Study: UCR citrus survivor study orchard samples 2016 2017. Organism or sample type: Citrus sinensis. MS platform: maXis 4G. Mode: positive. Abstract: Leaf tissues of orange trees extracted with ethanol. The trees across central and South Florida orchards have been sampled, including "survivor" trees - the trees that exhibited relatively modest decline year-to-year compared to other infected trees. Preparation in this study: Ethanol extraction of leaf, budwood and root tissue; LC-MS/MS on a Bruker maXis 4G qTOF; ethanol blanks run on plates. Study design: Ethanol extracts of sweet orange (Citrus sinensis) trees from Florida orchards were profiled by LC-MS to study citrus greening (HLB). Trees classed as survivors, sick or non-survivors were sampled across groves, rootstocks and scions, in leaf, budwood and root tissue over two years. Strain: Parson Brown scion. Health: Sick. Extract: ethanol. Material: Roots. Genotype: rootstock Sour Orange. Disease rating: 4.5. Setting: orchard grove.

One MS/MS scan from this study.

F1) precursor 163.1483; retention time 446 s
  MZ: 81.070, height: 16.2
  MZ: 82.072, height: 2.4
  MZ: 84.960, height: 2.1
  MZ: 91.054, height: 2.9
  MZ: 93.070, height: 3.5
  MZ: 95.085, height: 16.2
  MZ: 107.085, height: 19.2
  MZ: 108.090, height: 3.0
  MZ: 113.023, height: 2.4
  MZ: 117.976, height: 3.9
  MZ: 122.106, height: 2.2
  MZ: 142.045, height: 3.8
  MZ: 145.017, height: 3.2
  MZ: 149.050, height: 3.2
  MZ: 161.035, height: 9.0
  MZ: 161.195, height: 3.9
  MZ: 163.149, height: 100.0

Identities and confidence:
F1 (163.1483): Composition C12H19+; not identified further. Confidence 0.99.
Annotated peaks: 163.149 C12H19+ (precursor) | 107.085 C8H11+ | 95.085 C7H11+ | 93.070 C7H9+ | 91.054 C7H7+ | 81.070 C6H9+
